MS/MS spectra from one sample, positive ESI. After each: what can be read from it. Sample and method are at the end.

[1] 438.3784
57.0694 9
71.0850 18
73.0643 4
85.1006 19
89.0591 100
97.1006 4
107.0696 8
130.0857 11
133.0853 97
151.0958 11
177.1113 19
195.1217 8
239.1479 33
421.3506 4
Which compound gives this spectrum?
C23H52NO6+; most likely C23H48O6 as [M+NH4]+. No structure assigned. Class: Organooxygen compounds. Retention 10.6 min.
Possible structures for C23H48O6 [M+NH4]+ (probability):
- 2-[2-[2-[2-(2-tridecoxyethoxy)ethoxy]ethoxy]ethoxy]ethanol, CCCCCCCCCCCCCOCCOCCOCCOCCOCCO 30%
- not listed 70%
Annotated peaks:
- m/z 57.0694 C4H9+
- m/z 71.0850 C5H11+
- m/z 85.1006 C6H13+
- m/z 107.0696 C4H11O3+
- m/z 151.0958 C6H15O4+
- m/z 195.1217 C8H19O5+
- m/z 239.1479 C10H23O6+
- m/z 421.3506 C23H49O6+ loss of NH3

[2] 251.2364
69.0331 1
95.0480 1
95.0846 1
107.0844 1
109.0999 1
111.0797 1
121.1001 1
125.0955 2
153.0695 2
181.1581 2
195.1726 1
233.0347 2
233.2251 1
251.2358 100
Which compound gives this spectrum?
C17H31O+; most likely C17H30O as [M+H]+. No structure assigned. Class: Organooxygen compounds. Retention 10.8 min.
Possible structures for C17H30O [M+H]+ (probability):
- 5,5-dimethyl-3-nonylcyclohex-2-en-1-one, CCCCCCCCCC1=CC(=O)CC(C)(C)C1 18%
- not listed 82%
Annotated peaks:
- m/z 69.0331 C4H5O+
- m/z 95.0480 C6H7O+
- m/z 95.0846 C7H11+
- m/z 107.0844 C8H11+
- m/z 109.0999 C8H13+
- m/z 111.0797 C7H11O+
- m/z 121.1001 C9H13+
- m/z 125.0955 C8H13O+
- m/z 181.1581 C12H21O+ loss of C5H10
- m/z 195.1726 C13H23O+ loss of C4H8
- m/z 233.2251 C17H29+ loss of H2O
- m/z 251.2358 precursor

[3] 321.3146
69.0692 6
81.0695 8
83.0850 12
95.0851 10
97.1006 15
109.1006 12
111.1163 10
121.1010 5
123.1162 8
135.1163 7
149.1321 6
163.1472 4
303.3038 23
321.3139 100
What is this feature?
Composition C22H41O+; not identified further. Retention 12.1 min.
Annotated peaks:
- m/z 69.0692 C5H9+
- m/z 81.0695 C6H9+
- m/z 83.0850 C6H11+
- m/z 95.0851 C7H11+
- m/z 97.1006 C7H13+
- m/z 109.1006 C8H13+
- m/z 111.1163 C8H15+
- m/z 121.1010 C9H13+
- m/z 123.1162 C9H15+
- m/z 135.1163 C10H15+
- m/z 149.1321 C11H17+
- m/z 163.1472 C12H19+
- m/z 303.3038 C22H39+ loss of H2O
- m/z 321.3139 precursor

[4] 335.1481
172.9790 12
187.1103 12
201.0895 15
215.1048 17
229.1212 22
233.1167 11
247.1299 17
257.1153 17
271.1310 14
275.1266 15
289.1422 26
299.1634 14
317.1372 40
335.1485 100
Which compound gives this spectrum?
Composition C18H23O6+; not identified further. Retention 15.7 min.
Annotated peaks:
- m/z 187.1103 C13H15O+
- m/z 201.0895 C13H13O2+
- m/z 215.1048 C14H15O2+
- m/z 229.1212 C15H17O2+
- m/z 233.1167 C14H17O3+
- m/z 257.1153 C16H17O3+ loss of C2H6O3
- m/z 271.1310 C17H19O3+ loss of CH2O2 + H2O
- m/z 275.1266 C16H19O4+ loss of C2H4O2
- m/z 289.1422 C17H21O4+ loss of CH2O2
- m/z 317.1372 C18H21O5+ loss of H2O
- m/z 335.1485 precursor

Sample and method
Source given for the study: environmental samples
Mass spectrometer: Q Exactive
Sample metadata: material: deep seawater dissolved organic matter; setting: California Current Ecosystem, deep water (>500 m)
Dataset: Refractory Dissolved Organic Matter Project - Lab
